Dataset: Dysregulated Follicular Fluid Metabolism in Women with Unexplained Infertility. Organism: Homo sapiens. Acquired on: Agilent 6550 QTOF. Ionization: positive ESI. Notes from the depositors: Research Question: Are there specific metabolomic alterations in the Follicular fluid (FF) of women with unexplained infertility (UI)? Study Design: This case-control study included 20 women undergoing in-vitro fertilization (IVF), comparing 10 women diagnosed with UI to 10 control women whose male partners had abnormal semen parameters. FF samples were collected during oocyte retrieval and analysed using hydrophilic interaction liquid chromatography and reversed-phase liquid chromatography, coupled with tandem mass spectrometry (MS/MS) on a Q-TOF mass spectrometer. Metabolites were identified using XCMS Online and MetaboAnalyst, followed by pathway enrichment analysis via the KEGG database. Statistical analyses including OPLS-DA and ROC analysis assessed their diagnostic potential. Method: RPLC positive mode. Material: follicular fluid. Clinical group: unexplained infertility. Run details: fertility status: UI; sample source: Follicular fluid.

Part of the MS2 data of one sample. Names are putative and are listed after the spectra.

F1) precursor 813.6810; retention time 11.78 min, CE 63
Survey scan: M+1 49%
124.999 | 24 C2H6O4P+
166.062 | 2
184.073 | 100 C5H15NO4P+
F2) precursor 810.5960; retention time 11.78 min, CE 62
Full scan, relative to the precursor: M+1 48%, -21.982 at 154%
109.100 | 3
124.998 | 21 C2H6O4P+
146.983 | 6 C4H4O4P+
184.073 | 100 C5H15NO4P+
256.164 | 2
303.114 | 4
F3) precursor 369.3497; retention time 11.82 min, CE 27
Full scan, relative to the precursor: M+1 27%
105.070 | 34 C8H9+
107.086 | 40 C8H11+
109.101 | 82 C8H13+
111.117 | 24 C8H15+
119.085 | 21 C9H11+
121.101 | 45 C9H13+
123.115 | 20 C9H15+
133.100 | 37 C10H13+
135.115 | 61 C10H15+
145.100 | 12 C11H13+
147.116 | 100 C11H15+
148.121 | 8
149.132 | 19 C11H17+
150.133 | 7
151.147 | 8 C11H19+
159.116 | 9 C12H15+
161.131 | 89 C12H17+
162.133 | 8
163.144 | 13
173.131 | 9 C13H17+ (loss of C14H28)
175.148 | 42 C13H19+ (loss of C14H26)
177.163 | 18 C13H21+ (loss of C14H24)
179.180 | 8
189.164 | 23 C14H21+ (loss of C13H24)
193.085 | 7
201.163 | 12 C15H21+ (loss of C12H24)
203.176 | 17
205.196 | 8
215.179 | 7
217.192 | 6
219.209 | 8 C16H27+ (loss of C11H18)
221.228 | 8
243.210 | 8 C18H27+ (loss of C9H18)
245.211 | 6
257.223 | 12
369.349 | 25 C27H45+ precursor
F4) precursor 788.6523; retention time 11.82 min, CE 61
104.106 | 2
124.999 | 22 C2H6O4P+
184.073 | 100 C5H15NO4P+
F5) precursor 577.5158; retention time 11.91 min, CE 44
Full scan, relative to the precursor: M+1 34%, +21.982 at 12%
107.085 | 39 C8H11+
109.100 | 100 C8H13+
110.102 | 11
111.116 | 7 C8H15+
113.098 | 11
119.086 | 6 C9H11+
121.101 | 40 C9H13+
123.116 | 11 C9H15+
124.132 | 6
135.116 | 12 C10H15+
138.133 | 4
147.116 | 3
149.133 | 5
177.162 | 5 C13H21+
184.076 | 5
265.250 | 4 C18H33O+
365.139 | 2
411.189 | 2

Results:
F1 (813.6810): Level 3: SM 42:2;O2 | C47H93N2O6P | [M+H]+. Sum composition; the individual chains are not resolved.
F2 (810.5960): C46H85NO8P+; most likely C46H84NO8P as [M+H]+. No structure assigned. Likely class: Glycerophospholipids.
F3 (369.3497): The ion is C27H45+. Likely class: Steroids and steroid derivatives.
F4 (788.6523): Level 3: PC O-37:1 | C45H90NO7P | [M+H]+. Only the total of carbons and double bonds is known.
F5 (577.5158): Ion formula probably C37H69O4+.
